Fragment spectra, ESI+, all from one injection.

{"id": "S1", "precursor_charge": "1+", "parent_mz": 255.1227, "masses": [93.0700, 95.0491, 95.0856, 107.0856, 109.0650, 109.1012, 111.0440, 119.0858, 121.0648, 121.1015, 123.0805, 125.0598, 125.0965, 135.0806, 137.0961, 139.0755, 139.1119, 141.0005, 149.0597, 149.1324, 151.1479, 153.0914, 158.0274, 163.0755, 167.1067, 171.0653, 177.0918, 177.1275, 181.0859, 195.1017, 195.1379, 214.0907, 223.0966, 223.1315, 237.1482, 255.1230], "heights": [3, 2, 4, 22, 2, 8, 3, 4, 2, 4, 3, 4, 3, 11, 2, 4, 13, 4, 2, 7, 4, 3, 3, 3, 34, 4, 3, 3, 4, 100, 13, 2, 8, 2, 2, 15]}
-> C13H19O5+; most likely C13H18O5 as [M+H]+. No structure assigned. (p = 0.92). Retention 527 s.
Assigned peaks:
- m/z 95.0856 C7H11+
- m/z 107.0856 C8H11+
- m/z 109.1012 C8H13+
- m/z 119.0858 C9H11+
- m/z 135.0806 C9H11O+
- m/z 139.1119 C9H15O+
- m/z 149.1324 C11H17+
- m/z 167.1067 C10H15O2+ loss of C3H4O3
- m/z 195.1017 C11H15O3+ loss of C2H4O2
- m/z 223.0966 C12H15O4+ loss of CH4O
- m/z 255.1230 C13H19O5+ precursor
Candidates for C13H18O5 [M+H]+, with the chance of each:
- CCCCCC1=C(OC)C(=CC(=O)OC)OC1=O: 0.06
- COC(=O)C12CCC(C(=O)OC)(C1)C(C)(C)C2=O: 0.05
- COC(=O)C1(C)CC2(C)CC(C)(C1)C(=O)OC2=O: 0.05
- COC(=O)CC1=C(C)CCC(C)(C(=O)OC)C1=O: 0.04
- not listed: 0.80

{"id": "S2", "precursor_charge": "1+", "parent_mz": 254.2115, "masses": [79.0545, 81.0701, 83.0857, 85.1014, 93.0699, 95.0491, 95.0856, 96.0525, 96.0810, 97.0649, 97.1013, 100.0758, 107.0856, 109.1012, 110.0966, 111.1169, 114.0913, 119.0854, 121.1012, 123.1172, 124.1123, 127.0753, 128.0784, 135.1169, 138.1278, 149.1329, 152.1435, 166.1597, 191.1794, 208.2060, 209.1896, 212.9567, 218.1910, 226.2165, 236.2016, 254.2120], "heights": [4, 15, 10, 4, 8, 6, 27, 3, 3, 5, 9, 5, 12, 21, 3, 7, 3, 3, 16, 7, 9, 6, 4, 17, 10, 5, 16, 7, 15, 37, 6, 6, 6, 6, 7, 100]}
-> The ion is C15H28NO2+. (p = 0.99). Retention 532 s.
Assigned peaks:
- m/z 79.0545 C6H7+
- m/z 81.0701 C6H9+
- m/z 83.0857 C6H11+
- m/z 85.1014 C6H13+
- m/z 93.0699 C7H9+
- m/z 95.0491 C6H7O+
- m/z 95.0856 C7H11+
- m/z 96.0810 C6H10N+
- m/z 97.0649 C6H9O+
- m/z 97.1013 C7H13+
- m/z 100.0758 C5H10NO+
- m/z 107.0856 C8H11+
- m/z 109.1012 C8H13+
- m/z 110.0966 C7H12N+
- m/z 111.1169 C8H15+
- m/z 114.0913 C6H12NO+
- m/z 119.0854 C9H11+
- m/z 121.1012 C9H13+
- m/z 123.1172 C9H15+
- m/z 124.1123 C8H14N+
- m/z 127.0753 C7H11O2+
- m/z 135.1169 C10H15+
- m/z 138.1278 C9H16N+
- m/z 149.1329 C11H17+
- m/z 152.1435 C10H18N+
- m/z 166.1597 C11H20N+ loss of C4H8O2
- m/z 191.1794 C14H23+ loss of CH5NO2
- m/z 208.2060 C14H26N+ loss of CH2O2
- m/z 209.1896 C14H25O+ loss of CH3NO
- m/z 218.1910 C15H24N+ loss of 2 H2O
- m/z 226.2165 C14H28NO+ loss of CO
- m/z 236.2016 C15H26NO+ loss of H2O
- m/z 254.2120 C15H28NO2+ precursor

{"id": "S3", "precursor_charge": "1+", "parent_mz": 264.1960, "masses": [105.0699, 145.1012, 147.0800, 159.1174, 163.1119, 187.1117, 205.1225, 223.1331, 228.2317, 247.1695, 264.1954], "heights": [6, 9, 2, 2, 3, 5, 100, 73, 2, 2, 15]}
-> The ion is C16H26NO2+. (p = 0.96). Retention 533 s.
Assigned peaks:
- m/z 105.0699 C8H9+
- m/z 145.1012 C11H13+
- m/z 187.1117 C13H15O+ loss of C3H11NO
- m/z 205.1225 C13H17O2+ loss of C3H9N
- m/z 264.1954 C16H26NO2+ precursor

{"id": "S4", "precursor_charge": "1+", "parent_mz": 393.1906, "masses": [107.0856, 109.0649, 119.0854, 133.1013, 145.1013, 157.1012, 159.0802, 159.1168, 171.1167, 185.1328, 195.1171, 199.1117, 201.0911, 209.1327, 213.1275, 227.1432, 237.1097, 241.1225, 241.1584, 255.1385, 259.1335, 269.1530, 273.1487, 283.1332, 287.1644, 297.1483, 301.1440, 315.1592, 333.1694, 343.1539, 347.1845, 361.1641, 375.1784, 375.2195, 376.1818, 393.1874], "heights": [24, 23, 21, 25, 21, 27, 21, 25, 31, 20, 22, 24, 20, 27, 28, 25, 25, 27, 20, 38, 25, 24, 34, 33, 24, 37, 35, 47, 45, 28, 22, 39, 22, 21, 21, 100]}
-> No confident match or formula. Retention 535 s.

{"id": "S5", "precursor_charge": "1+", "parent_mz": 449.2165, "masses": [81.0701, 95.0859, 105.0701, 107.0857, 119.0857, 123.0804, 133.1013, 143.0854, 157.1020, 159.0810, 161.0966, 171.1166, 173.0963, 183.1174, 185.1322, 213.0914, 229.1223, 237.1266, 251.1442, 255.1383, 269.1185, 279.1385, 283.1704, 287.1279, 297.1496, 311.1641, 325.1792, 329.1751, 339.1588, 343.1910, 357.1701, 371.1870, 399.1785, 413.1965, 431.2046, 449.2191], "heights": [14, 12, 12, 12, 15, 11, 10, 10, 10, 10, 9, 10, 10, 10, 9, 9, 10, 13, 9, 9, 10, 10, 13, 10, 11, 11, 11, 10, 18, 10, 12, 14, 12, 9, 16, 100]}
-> The ion is C24H33O8+. (p = 0.99). Retention 537 s.
Assigned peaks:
- m/z 81.0701 C6H9+
- m/z 95.0859 C7H11+
- m/z 105.0701 C8H9+
- m/z 107.0857 C8H11+
- m/z 119.0857 C9H11+
- m/z 123.0804 C8H11O+
- m/z 133.1013 C10H13+
- m/z 143.0854 C11H11+
- m/z 157.1020 C12H13+
- m/z 159.0810 C11H11O+
- m/z 161.0966 C11H13O+
- m/z 171.1166 C13H15+
- m/z 173.0963 C12H13O+
- m/z 183.1174 C14H15+
- m/z 185.1322 C14H17+
- m/z 213.0914 C14H13O2+
- m/z 229.1223 C15H17O2+
- m/z 237.1266 C17H17O+
- m/z 255.1383 C17H19O2+
- m/z 287.1279 C17H19O4+
- m/z 311.1641 C20H23O3+
- m/z 325.1792 C21H25O3+
- m/z 329.1751 C20H25O4+
- m/z 339.1588 C21H23O4+
- m/z 343.1910 C21H27O4+
- m/z 357.1701 C21H25O5+ loss of C3H8O3
- m/z 413.1965 C24H29O6+ loss of 2 H2O
- m/z 449.2191 C24H33O8+ precursor

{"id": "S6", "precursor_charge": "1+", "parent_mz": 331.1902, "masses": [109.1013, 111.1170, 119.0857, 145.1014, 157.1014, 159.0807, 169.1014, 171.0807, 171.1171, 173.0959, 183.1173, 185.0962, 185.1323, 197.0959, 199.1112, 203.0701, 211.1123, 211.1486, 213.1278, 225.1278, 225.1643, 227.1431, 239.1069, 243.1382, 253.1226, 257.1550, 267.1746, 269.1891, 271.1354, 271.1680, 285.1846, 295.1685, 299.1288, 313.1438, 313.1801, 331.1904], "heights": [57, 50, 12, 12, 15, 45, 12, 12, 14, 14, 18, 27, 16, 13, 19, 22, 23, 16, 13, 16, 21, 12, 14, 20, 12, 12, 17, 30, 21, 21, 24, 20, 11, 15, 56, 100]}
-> The ion is C20H27O4+. (p = 1.00). Retention 538 s.
Assigned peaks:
- m/z 109.1013 C8H13+
- m/z 111.1170 C8H15+
- m/z 119.0857 C9H11+
- m/z 145.1014 C11H13+
- m/z 157.1014 C12H13+
- m/z 159.0807 C11H11O+
- m/z 169.1014 C13H13+
- m/z 171.0807 C12H11O+
- m/z 171.1171 C13H15+
- m/z 173.0959 C12H13O+
- m/z 183.1173 C14H15+
- m/z 185.0962 C13H13O+
- m/z 185.1323 C14H17+
- m/z 197.0959 C14H13O+
- m/z 199.1112 C14H15O+
- m/z 203.0701 C12H11O3+
- m/z 211.1123 C15H15O+
- m/z 211.1486 C16H19+
- m/z 213.1278 C15H17O+
- m/z 225.1278 C16H17O+
- m/z 225.1643 C17H21+
- m/z 227.1431 C16H19O+
- m/z 243.1382 C16H19O2+ loss of C4H8O2
- m/z 253.1226 C17H17O2+ loss of C3H10O2
- m/z 267.1746 C19H23O+ loss of CH2O2 + H2O
- m/z 269.1891 C19H25O+ loss of CH2O3
- m/z 285.1846 C19H25O2+ loss of CH2O2
- m/z 295.1685 C20H23O2+ loss of 2 H2O
- m/z 313.1801 C20H25O3+ loss of H2O
- m/z 331.1904 C20H27O4+ precursor

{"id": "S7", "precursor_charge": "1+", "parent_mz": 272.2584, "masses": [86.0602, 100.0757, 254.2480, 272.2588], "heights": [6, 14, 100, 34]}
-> C16H34NO2+; most likely C16H33NO2 as [M+H]+. No structure assigned. (p = 0.81). Retention 542 s.
Assigned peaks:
- m/z 86.0602 C4H8NO+
- m/z 100.0757 C5H10NO+
- m/z 254.2480 C16H32NO+ loss of H2O
- m/z 272.2588 C16H34NO2+ precursor
Candidates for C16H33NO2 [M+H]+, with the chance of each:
- CCCCCCCCCCCCN1CCOC(O)C1 (in silico): 0.11
- not listed: 0.89

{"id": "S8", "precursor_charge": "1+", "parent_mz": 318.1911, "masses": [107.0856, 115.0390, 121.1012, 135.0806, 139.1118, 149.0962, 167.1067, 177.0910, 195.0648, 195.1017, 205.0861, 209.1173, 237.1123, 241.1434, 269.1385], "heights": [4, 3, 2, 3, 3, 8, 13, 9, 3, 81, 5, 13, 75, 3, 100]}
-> C15H28NO6+; most likely C15H24O6 as [M+NH4]+. No structure assigned. (p = 0.99). Retention 542 s.
Assigned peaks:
- m/z 149.0962 C10H13O+
- m/z 167.1067 C10H15O2+
- m/z 205.0861 C12H13O3+
- m/z 209.1173 C12H17O3+
- m/z 237.1123 C13H17O4+ loss of C2H11NO2
- m/z 269.1385 C14H21O5+ loss of CH7NO

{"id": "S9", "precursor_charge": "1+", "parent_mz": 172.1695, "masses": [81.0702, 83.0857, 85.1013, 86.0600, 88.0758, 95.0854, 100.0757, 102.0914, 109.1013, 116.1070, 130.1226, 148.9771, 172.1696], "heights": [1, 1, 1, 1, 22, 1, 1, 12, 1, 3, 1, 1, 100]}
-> C10H22NO+; most likely C10H21NO as [M+H]+. No structure assigned. (p = 1.00). Retention 542 s.
Assigned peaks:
- m/z 85.1013 C6H13+ loss of C4H9NO
- m/z 88.0758 C4H10NO+ loss of C6H12
- m/z 100.0757 C5H10NO+ loss of C5H12
- m/z 102.0914 C5H12NO+ loss of C5H10
- m/z 116.1070 C6H14NO+ loss of C4H8
- m/z 172.1696 C10H22NO+ precursor
Candidates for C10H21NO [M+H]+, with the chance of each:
- Decanamide, CCCCCCCCCC(N)=O: 0.20
- not listed: 0.80

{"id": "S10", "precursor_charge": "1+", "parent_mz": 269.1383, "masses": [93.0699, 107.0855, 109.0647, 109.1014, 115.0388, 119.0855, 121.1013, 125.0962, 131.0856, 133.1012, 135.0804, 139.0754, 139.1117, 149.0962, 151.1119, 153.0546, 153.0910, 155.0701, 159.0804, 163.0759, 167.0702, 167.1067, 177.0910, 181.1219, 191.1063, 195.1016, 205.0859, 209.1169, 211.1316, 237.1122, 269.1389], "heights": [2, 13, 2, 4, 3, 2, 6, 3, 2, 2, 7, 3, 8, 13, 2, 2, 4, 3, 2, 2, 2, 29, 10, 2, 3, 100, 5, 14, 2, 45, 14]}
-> The ion is C14H21O5+. (p = 1.00). Retention 546 s.
Assigned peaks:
- m/z 107.0855 C8H11+
- m/z 121.1013 C9H13+
- m/z 135.0804 C9H11O+
- m/z 139.1117 C9H15O+
- m/z 149.0962 C10H13O+
- m/z 153.0910 C9H13O2+
- m/z 167.1067 C10H15O2+
- m/z 177.0910 C11H13O2+ loss of C3H8O3
- m/z 195.1016 C11H15O3+ loss of C3H6O2
- m/z 205.0859 C12H13O3+ loss of C2H8O2
- m/z 209.1169 C12H17O3+ loss of C2H4O2
- m/z 237.1122 C13H17O4+ loss of CH4O
- m/z 269.1389 C14H21O5+ precursor

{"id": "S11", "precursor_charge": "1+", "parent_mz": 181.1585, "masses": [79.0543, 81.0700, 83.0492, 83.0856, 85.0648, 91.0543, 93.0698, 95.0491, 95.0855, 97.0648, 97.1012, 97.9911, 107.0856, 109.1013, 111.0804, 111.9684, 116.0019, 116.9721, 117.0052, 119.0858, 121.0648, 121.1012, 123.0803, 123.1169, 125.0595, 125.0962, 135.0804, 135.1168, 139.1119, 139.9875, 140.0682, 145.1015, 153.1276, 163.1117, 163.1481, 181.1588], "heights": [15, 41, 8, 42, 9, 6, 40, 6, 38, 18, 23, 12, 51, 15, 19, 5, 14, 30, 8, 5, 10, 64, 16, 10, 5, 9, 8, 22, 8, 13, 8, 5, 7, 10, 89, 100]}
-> The ion is C12H21O+. (p = 1.00). Retention 549 s.
Assigned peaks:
- m/z 79.0543 C6H7+
- m/z 81.0700 C6H9+
- m/z 83.0492 C5H7O+ loss of C7H14
- m/z 83.0856 C6H11+ loss of C6H10O
- m/z 85.0648 C5H9O+ loss of C7H12
- m/z 91.0543 C7H7+ loss of C5H14O
- m/z 93.0698 C7H9+ loss of C5H12O
- m/z 95.0491 C6H7O+ loss of C6H14
- m/z 95.0855 C7H11+ loss of C5H10O
- m/z 97.0648 C6H9O+ loss of C6H12
- m/z 97.1012 C7H13+ loss of C5H8O
- m/z 107.0856 C8H11+ loss of C4H10O
- m/z 109.1013 C8H13+ loss of C4H8O
- m/z 111.0804 C7H11O+ loss of C5H10
- m/z 119.0858 C9H11+ loss of C3H10O
- m/z 121.1012 C9H13+ loss of C3H8O
- m/z 123.0803 C8H11O+ loss of C4H10
- m/z 123.1169 C9H15+ loss of C3H6O
- m/z 125.0962 C8H13O+ loss of C4H8
- m/z 135.1168 C10H15+ loss of C2H6O
- m/z 139.1119 C9H15O+ loss of C3H6
- m/z 153.1276 C10H17O+ loss of C2H4
- m/z 163.1481 C12H19+ loss of H2O
- m/z 181.1588 C12H21O+ precursor

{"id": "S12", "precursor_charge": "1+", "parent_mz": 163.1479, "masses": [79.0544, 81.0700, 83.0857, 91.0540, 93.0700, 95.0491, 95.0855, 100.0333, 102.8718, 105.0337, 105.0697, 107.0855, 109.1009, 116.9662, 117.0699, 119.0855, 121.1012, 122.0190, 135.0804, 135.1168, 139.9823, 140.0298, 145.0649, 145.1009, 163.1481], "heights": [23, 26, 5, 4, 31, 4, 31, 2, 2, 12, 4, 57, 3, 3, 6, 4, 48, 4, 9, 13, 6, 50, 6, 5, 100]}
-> The ion is C12H19+. Possibly formed in the source. (p = 1.00). Retention 550 s.
Assigned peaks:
- m/z 79.0544 C6H7+ loss of C6H12
- m/z 81.0700 C6H9+ loss of C6H10
- m/z 83.0857 C6H11+ loss of C6H8
- m/z 91.0540 C7H7+ loss of C5H12
- m/z 93.0700 C7H9+ loss of C5H10
- m/z 95.0855 C7H11+ loss of C5H8
- m/z 105.0697 C8H9+ loss of C4H10
- m/z 107.0855 C8H11+ loss of C4H8
- m/z 109.1009 C8H13+ loss of C4H6
- m/z 119.0855 C9H11+ loss of C3H8
- m/z 121.1012 C9H13+ loss of C3H6
- m/z 135.1168 C10H15+ loss of C2H4
- m/z 163.1481 C12H19+ precursor

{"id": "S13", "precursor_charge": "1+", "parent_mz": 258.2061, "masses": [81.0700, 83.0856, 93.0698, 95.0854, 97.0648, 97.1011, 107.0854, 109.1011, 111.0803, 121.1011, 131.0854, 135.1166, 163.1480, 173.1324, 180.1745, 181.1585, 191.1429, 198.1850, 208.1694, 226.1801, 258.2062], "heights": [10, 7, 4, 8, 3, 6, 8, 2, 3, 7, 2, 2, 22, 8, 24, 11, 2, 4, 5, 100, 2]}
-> The ion is C14H28NO3+. Likely class: Fatty Acyls. (p = 1.00). Retention 551 s.
Assigned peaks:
- m/z 81.0700 C6H9+
- m/z 83.0856 C6H11+
- m/z 95.0854 C7H11+
- m/z 97.1011 C7H13+
- m/z 107.0854 C8H11+
- m/z 121.1011 C9H13+
- m/z 163.1480 C12H19+ loss of C2H9NO3
- m/z 173.1324 C13H17+ loss of CH11NO3
- m/z 180.1745 C12H22N+ loss of C2H6O3
- m/z 181.1585 C12H21O+ loss of C2H7NO2
- m/z 198.1850 C12H24NO+ loss of C2H4O2
- m/z 208.1694 C13H22NO+ loss of CH6O2
- m/z 226.1801 C13H24NO2+ loss of CH4O
- m/z 258.2062 C14H28NO3+ precursor

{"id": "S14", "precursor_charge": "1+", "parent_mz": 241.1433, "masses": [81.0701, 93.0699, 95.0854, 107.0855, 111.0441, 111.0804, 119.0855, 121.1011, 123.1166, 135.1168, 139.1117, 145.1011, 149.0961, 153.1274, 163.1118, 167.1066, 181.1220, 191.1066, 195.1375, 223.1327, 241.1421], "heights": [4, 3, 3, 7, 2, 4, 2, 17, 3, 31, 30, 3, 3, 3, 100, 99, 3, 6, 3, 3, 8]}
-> The ion is C13H21O4+. (p = 1.00). Retention 551 s.
Assigned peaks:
- m/z 107.0855 C8H11+
- m/z 121.1011 C9H13+
- m/z 135.1168 C10H15+
- m/z 139.1117 C9H15O+
- m/z 163.1118 C11H15O+ loss of C2H6O3
- m/z 167.1066 C10H15O2+ loss of C3H6O2
- m/z 191.1066 C12H15O2+ loss of CH6O2
- m/z 241.1421 C13H21O4+ precursor

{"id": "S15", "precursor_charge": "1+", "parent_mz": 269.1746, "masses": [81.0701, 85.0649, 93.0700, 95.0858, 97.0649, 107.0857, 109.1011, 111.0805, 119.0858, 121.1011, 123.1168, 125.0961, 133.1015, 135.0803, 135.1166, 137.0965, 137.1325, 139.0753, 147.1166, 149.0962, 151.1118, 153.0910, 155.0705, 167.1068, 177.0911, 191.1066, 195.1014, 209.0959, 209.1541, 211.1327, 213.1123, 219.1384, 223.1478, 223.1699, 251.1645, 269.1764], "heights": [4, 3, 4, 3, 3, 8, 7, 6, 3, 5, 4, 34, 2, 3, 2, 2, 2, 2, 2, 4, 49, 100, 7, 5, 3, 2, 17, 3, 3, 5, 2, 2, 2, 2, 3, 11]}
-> The ion is C15H25O4+. (p = 1.00). Retention 551 s.
Assigned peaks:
- m/z 107.0857 C8H11+
- m/z 109.1011 C8H13+
- m/z 111.0805 C7H11O+
- m/z 121.1011 C9H13+
- m/z 123.1168 C9H15+
- m/z 125.0961 C8H13O+
- m/z 149.0962 C10H13O+
- m/z 151.1118 C10H15O+
- m/z 153.0910 C9H13O2+
- m/z 155.0705 C8H11O3+
- m/z 167.1068 C10H15O2+
- m/z 195.1014 C11H15O3+ loss of C4H10O
- m/z 211.1327 C12H19O3+ loss of C3H6O
- m/z 269.1764 C15H25O4+ precursor

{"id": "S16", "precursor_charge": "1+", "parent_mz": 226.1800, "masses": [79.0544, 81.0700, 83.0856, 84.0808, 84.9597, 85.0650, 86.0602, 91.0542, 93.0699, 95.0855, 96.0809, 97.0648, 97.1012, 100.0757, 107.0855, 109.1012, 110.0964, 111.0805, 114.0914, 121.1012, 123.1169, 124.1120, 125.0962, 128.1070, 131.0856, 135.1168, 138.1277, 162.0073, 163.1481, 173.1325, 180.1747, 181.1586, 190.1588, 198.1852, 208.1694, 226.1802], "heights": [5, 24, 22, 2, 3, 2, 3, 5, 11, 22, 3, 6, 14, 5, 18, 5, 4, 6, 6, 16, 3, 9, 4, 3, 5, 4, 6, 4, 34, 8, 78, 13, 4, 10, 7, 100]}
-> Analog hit: Brassylic acid | O=C(O)CCCCCCCCCCCC(=O)O | [M+H-H2O]+ | delta -0.9840 | +HN -O. Ion formula C13H24NO2+. Reads as O replaced by NH (such as acid to amide). Treat the relationship as a lead only. May be an in-source fragment of S13. Retention 552 s.
Assigned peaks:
- m/z 79.0544 C6H7+
- m/z 81.0700 C6H9+
- m/z 83.0856 C6H11+
- m/z 84.0808 C5H10N+
- m/z 85.0650 C5H9O+
- m/z 91.0542 C7H7+
- m/z 93.0699 C7H9+
- m/z 95.0855 C7H11+
- m/z 96.0809 C6H10N+
- m/z 97.0648 C6H9O+
- m/z 97.1012 C7H13+
- m/z 100.0757 C5H10NO+
- m/z 107.0855 C8H11+
- m/z 109.1012 C8H13+
- m/z 110.0964 C7H12N+
- m/z 111.0805 C7H11O+
- m/z 114.0914 C6H12NO+
- m/z 121.1012 C9H13+
- m/z 123.1169 C9H15+
- m/z 124.1120 C8H14N+
- m/z 125.0962 C8H13O+
- m/z 128.1070 C7H14NO+ loss of C6H10O
- m/z 131.0856 C10H11+ loss of C3H13NO2
- m/z 135.1168 C10H15+ loss of C3H9NO2
- m/z 138.1277 C9H16N+ loss of C4H8O2
- m/z 163.1481 C12H19+ loss of CH5NO2
- m/z 173.1325 C13H17+ loss of 2 H2O + NH3
- m/z 180.1747 C12H22N+ loss of CH2O2
- m/z 181.1586 C12H21O+ loss of CH3NO
- m/z 190.1588 C13H20N+ loss of 2 H2O
- m/z 208.1694 C13H22NO+ loss of H2O
- m/z 226.1802 C13H24NO2+ precursor

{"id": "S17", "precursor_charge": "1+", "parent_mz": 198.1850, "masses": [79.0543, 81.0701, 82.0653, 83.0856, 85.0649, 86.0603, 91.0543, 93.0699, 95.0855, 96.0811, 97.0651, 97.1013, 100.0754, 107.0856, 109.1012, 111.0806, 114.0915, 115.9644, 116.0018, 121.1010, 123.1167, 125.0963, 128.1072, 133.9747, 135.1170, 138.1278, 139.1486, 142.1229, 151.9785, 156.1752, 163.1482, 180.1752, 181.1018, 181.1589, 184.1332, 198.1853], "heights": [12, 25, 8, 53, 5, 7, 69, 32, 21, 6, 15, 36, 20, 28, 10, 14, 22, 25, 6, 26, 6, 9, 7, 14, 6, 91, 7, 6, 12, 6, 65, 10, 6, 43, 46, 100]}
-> The ion is C12H24NO+. (p = 1.00). Retention 552 s.
Assigned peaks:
- m/z 79.0543 C6H7+
- m/z 81.0701 C6H9+
- m/z 82.0653 C5H8N+
- m/z 83.0856 C6H11+
- m/z 85.0649 C5H9O+
- m/z 86.0603 C4H8NO+
- m/z 91.0543 C7H7+
- m/z 93.0699 C7H9+
- m/z 95.0855 C7H11+
- m/z 96.0811 C6H10N+
- m/z 97.0651 C6H9O+
- m/z 97.1013 C7H13+
- m/z 100.0754 C5H10NO+ loss of C7H14
- m/z 107.0856 C8H11+ loss of C4H13NO
- m/z 109.1012 C8H13+ loss of C4H11NO
- m/z 111.0806 C7H11O+ loss of C5H13N
- m/z 114.0915 C6H12NO+ loss of C6H12
- m/z 121.1010 C9H13+ loss of C3H11NO
- m/z 123.1167 C9H15+ loss of C3H9NO
- m/z 125.0963 C8H13O+ loss of C4H11N
- m/z 128.1072 C7H14NO+ loss of C5H10
- m/z 135.1170 C10H15+ loss of C2H9NO
- m/z 138.1278 C9H16N+ loss of C3H8O
- m/z 139.1486 C10H19+ loss of C2H5NO
- m/z 142.1229 C8H16NO+ loss of C4H8
- m/z 156.1752 C10H22N+ loss of C2H2O
- m/z 163.1482 C12H19+ loss of H2O + NH3
- m/z 180.1752 C12H22N+ loss of H2O
- m/z 181.1589 C12H21O+ loss of NH3
- m/z 198.1853 C12H24NO+ precursor

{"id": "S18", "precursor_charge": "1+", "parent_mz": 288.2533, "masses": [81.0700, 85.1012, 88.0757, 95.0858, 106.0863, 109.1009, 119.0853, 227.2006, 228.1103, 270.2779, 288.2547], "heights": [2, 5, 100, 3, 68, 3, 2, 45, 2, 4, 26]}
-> Neutral formula C16H33NO3 ([M+H]+); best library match Lauryl diethanolamide, SMILES C(CCCCCCCCC)CC(=O)N(CCO)CCO. Chain, branch and double-bond positions are not determined. (Fatty Acyls). Retention 554 s.
Assigned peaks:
- m/z 81.0700 C6H9+
- m/z 85.1012 C6H13+
- m/z 88.0757 C4H10NO+
- m/z 95.0858 C7H11+
- m/z 106.0863 C4H12NO2+
- m/z 109.1009 C8H13+
- m/z 227.2006 C14H27O2+ loss of C2H7NO
- m/z 288.2547 C16H34NO3+ precursor

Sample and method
Source given for the study: environmental samples
Acquired on: Q Exactive
Preparation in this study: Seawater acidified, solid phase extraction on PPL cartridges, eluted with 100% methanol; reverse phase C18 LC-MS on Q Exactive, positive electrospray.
Run details: method: C18 reverse phase, Q Exactive, positive ESI; extract: solid phase extraction (PPL), methanol; material: dissolved organic matter from seawater (PPL extract)
Project: Lab ETNP 2017 and 2018
MassIVE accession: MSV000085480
